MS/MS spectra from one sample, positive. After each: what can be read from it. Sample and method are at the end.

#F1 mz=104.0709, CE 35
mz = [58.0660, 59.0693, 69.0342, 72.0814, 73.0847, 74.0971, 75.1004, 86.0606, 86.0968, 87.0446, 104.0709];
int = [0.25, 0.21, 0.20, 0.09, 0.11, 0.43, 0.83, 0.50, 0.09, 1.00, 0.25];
C4H10NO2+; most likely C4H9NO2 as [M+H]+. No structure assigned. Estimated probability 0.99. It comes off at 634 s.
Possible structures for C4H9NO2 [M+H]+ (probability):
3-aminoisobutanoic acid, CC(CN)C(=O)O: 0.32
gamma-Aminobutyric acid, NCCCC(=O)O: 0.08
none of these: 0.60
Peak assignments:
58.0660 C3H8N+
69.0342 C4H5O+
86.0606 C4H8NO+
87.0446 C4H7O2+
104.0709 precursor

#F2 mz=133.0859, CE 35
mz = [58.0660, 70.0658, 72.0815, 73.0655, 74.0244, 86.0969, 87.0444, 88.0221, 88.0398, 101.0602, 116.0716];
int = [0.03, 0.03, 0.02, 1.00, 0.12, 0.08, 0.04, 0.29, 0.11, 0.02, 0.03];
C6H13O3+; most likely C6H12O3 as [M+H]+. No structure assigned. Estimated probability 0.97. It comes off at 636 s.
Possible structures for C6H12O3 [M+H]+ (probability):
Propylene glycol methyl ether acetate, COCC(C)OC(C)=O: 0.33
methyl 2-methoxybutanoate, CCC(OC)C(=O)OC: 0.03
none of these: 0.64
Peak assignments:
73.0655 C4H9O+

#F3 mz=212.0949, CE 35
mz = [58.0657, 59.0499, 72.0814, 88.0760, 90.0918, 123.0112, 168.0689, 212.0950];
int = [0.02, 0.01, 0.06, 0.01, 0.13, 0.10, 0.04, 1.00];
Composition C7H18NO4S+; not identified further. Estimated probability 1.00. It comes off at 639 s.
Peak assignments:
58.0657 C3H8N+
59.0499 C3H7O+
72.0814 C4H10N+
88.0760 C4H10NO+
90.0918 C4H12NO+
123.0112 C3H7O3S+
168.0689 C5H14NO3S+
212.0950 precursor

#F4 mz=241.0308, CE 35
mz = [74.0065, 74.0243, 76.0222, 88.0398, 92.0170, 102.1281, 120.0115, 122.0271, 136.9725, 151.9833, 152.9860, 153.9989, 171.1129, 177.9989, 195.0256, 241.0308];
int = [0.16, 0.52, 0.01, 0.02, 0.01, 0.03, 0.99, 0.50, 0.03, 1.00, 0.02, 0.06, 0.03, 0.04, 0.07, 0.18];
Neutral formula C6H12N2O4S2 ([M+H]+); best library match Cystine, SMILES NC(CSSCC(N)C(=O)O)C(=O)O. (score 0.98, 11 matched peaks). It comes off at 640 s.
Peak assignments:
74.0065 C2H4NS+
74.0243 C2H4NO2+
76.0222 C2H6NS+
88.0398 C3H6NO2+
92.0170 C2H6NOS+
120.0115 C3H6NO2S+
122.0271 C3H8NO2S+
136.9725 C3H5O2S2+
151.9833 C3H6NO2S2+
153.9989 C3H8NO2S2+
177.9989 C5H8NO2S2+
195.0256 C5H11N2O2S2+
241.0308 precursor

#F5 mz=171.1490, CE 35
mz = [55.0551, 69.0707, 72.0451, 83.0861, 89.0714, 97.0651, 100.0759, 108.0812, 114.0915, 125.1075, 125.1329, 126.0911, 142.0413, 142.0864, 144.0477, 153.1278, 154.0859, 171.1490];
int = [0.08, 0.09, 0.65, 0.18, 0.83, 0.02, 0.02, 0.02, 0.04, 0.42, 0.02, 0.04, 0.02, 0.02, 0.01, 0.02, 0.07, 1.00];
C9H19N2O+; most likely C9H18N2O as [M+H]+. No structure assigned. Estimated probability 0.96. It comes off at 640 s.
Possible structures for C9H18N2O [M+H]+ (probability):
3-Cyclohexyl-1,1-dimethylurea, CN(C)C(=O)NC1CCCCC1: 0.33
none of these: 0.67
Peak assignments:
55.0551 C4H7+
69.0707 C5H9+
72.0451 C3H6NO+
83.0861 C6H11+
89.0714 C3H9N2O+
114.0915 C6H12NO+
125.1075 C7H13N2+
126.0911 C7H12NO+
171.1490 precursor

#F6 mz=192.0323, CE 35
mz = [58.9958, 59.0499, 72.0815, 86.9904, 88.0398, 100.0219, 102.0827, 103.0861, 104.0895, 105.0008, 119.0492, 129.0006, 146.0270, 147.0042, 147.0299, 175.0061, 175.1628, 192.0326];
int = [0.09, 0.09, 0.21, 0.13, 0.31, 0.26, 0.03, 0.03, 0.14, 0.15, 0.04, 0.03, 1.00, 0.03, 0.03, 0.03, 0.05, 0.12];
C6H10NO4S+; most likely C6H9NO4S as [M+H]+. No structure assigned. Estimated probability 0.96. It comes off at 642 s.
Possible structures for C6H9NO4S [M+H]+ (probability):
2-methyl-1,3-thiazolidine-2,4-dicarboxylic acid, CC1(C(=O)O)NC(C(=O)O)CS1: 0.50
2-(carboxymethyl)-1,3-thiazolidine-4-carboxylic acid, O=C(O)CC1NC(C(=O)O)CS1: 0.08
2-methyl-1,3-thiazolidine-2,5-dicarboxylic acid, CC1(C(=O)O)NCC(C(=O)O)S1: 0.05
thiomorpholine-3,5-dicarboxylic acid, O=C(O)C1CSCC(C(=O)O)N1: 0.04
none of these: 0.33
Peak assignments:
58.9958 C2H3S+
59.0499 C3H7O+
72.0815 C4H10N+
86.9904 C3H3OS+
88.0398 C3H6NO2+
100.0219 C4H6NS+
105.0008 C3H5O2S+
146.0270 C5H8NO2S+
192.0326 precursor

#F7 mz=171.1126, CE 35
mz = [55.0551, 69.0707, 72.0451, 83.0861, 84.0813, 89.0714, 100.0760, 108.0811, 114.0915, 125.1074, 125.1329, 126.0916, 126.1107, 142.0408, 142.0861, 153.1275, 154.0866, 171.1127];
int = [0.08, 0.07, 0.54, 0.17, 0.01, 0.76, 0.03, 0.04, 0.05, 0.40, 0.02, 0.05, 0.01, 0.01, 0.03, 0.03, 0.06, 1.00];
Composition C8H15N2O2+; not identified further. Estimated probability 0.99. It comes off at 643 s.
Peak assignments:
55.0551 C4H7+
69.0707 C5H9+
72.0451 C3H6NO+
83.0861 C6H11+
89.0714 C3H9N2O+
108.0811 C7H10N+
114.0915 C6H12NO+
125.1074 C7H13N2+
126.0916 C7H12NO+
154.0866 C8H12NO2+
171.1127 precursor

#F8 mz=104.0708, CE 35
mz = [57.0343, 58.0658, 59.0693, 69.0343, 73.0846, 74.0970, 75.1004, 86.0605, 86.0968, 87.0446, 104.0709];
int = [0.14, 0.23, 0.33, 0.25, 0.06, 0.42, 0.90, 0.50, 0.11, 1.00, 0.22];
C4H10NO2+; most likely C4H9NO2 as [M+H]+. No structure assigned. Estimated probability 0.99. It comes off at 643 s.
Possible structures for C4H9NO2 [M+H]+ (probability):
3-aminoisobutanoic acid, CC(CN)C(=O)O: 0.32
gamma-Aminobutyric acid, NCCCC(=O)O: 0.08
none of these: 0.60
Peak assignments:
57.0343 C3H5O+
58.0658 C3H8N+
69.0343 C4H5O+
86.0605 C4H8NO+
87.0446 C4H7O2+
104.0709 precursor

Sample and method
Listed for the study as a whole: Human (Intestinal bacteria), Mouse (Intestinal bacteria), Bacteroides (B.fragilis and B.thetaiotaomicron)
MS platform: Thermo Q-Exactive HF
Study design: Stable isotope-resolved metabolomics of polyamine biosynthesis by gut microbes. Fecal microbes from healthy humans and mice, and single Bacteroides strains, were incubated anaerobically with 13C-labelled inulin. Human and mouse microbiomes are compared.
Material: microbial cells
Treatment: 13C-labelled inulin tracer
Method: HILIC-HRMS
Time: 24 h
Title: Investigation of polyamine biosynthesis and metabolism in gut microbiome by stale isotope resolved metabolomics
